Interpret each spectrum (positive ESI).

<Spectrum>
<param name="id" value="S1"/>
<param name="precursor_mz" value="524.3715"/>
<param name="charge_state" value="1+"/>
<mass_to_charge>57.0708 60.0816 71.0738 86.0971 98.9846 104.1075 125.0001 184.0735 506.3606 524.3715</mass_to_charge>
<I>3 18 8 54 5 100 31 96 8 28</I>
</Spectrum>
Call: [M+H]+ of LPC 18:0, C26H54NO7P (rule-based lipid annotation). Energy setting: 27.5.
Peak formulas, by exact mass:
524.3715 precursor
506.3606 C26H53NO6P+
184.0735 C5H15NO4P+
125.0001 C2H6O4P+
104.1075 C5H14NO+
98.9846 H4O4P+
86.0971 C5H12N+
60.0816 C3H10N+

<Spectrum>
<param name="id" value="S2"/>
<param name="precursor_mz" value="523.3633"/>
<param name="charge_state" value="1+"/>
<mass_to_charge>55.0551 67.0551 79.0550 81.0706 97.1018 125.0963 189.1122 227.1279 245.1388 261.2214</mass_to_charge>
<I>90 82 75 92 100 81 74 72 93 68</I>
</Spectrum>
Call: Composition C30H51O7+; not identified further. Estimated probability 0.92. Energy setting: 27.5.
Peak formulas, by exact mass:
261.2214 C18H29O+
245.1388 C12H21O5+
227.1279 C12H19O4+
189.1122 C9H17O4+
125.0963 C8H13O+
97.1018 C7H13+
81.0706 C6H9+
79.0550 C6H7+
67.0551 C5H7+
55.0551 C4H7+

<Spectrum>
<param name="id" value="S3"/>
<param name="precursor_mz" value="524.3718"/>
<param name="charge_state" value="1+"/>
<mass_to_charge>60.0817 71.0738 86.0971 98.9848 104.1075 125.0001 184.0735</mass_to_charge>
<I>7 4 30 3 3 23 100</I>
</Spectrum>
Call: Lipid: LPC 18:0 (C26H54NO7P, [M+H]+). The spectrum gives chain length, not branching or attachment site. Energy setting: 27.5.
Peak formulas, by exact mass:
184.0735 C5H15NO4P+
125.0001 C2H6O4P+
86.0971 C5H12N+
60.0817 C3H10N+

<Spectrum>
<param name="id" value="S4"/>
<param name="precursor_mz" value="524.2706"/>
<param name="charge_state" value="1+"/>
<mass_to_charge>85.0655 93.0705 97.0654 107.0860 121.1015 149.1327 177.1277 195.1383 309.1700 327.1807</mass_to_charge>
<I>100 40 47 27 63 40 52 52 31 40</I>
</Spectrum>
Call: Ion C23H42NO12+, likely [M+NH4]+ of C23H38O12; structure open. Estimated probability 0.97. Energy setting: 27.5.
Peak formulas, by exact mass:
327.1807 C17H27O6+
195.1383 C12H19O2+
177.1277 C12H17O+
149.1327 C11H17+
121.1015 C9H13+
107.0860 C8H11+
97.0654 C6H9O+
93.0705 C7H9+
85.0655 C5H9O+

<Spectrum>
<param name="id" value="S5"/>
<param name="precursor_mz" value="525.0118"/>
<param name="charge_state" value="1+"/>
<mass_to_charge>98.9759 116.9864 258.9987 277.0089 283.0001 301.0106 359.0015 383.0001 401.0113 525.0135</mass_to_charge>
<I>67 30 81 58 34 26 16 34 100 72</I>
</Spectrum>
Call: Level 4: C17H7ClF2N8O8 | [M+H]+. Energy setting: 27.5.
Peak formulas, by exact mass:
525.0135 precursor
383.0001 C14H6ClF2N4O5+

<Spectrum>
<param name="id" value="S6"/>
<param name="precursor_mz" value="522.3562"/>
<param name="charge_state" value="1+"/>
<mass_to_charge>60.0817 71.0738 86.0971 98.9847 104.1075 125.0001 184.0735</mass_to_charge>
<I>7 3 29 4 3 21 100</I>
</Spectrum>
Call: [M+H]+ of LPC 18:1, C26H52NO7P (rule-based lipid annotation). The chain is known only by its carbons and double bonds. Energy setting: 27.5.
Peak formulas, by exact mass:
184.0735 C5H15NO4P+
125.0001 C2H6O4P+
86.0971 C5H12N+
60.0817 C3H10N+

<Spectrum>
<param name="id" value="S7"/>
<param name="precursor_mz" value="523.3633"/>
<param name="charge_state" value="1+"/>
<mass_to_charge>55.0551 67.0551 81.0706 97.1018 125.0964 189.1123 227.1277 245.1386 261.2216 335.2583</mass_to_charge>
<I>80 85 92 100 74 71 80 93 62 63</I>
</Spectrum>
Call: Composition C30H51O7+; not identified further. Estimated probability 0.92. Energy setting: 27.5.
Peak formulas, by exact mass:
335.2583 C21H35O3+
261.2216 C18H29O+
245.1386 C12H21O5+
227.1277 C12H19O4+
189.1123 C9H17O4+
125.0964 C8H13O+
97.1018 C7H13+
81.0706 C6H9+
67.0551 C5H7+
55.0551 C4H7+

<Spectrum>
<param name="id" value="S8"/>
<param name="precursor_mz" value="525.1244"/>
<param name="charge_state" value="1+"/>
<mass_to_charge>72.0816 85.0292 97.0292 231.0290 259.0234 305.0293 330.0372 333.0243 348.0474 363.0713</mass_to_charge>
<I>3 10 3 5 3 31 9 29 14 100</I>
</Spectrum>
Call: Ion C23H25O14+, likely [M+H]+ of C23H24O14; structure open. Class: Flavonoids. Estimated probability 0.99. Energy setting: 27.5.
Peak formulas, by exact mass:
363.0713 C17H15O9+
333.0243 C15H9O9+
305.0293 C14H9O8+
231.0290 C12H7O5+
85.0292 C4H5O2+
Possible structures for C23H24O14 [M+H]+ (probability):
20% COc1c(O)c(OC)c2oc(-c3ccc(O)c(O)c3)c(OC3OC(CO)C(O)C(O)C3O)c(=O)c2c1O (in silico)
3% 5,7,2',3',4'-Pentahydroxy-3,6-dimethoxyflavone 7-glucoside, COc1c(OC2OC(CO)C(O)C(O)C2O)cc2oc(-c3ccc(O)c(O)c3O)c(OC)c(=O)c2c1O
77% other

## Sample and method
Study organism: Helianthus annuus
Instrument: Q Exactive
Title: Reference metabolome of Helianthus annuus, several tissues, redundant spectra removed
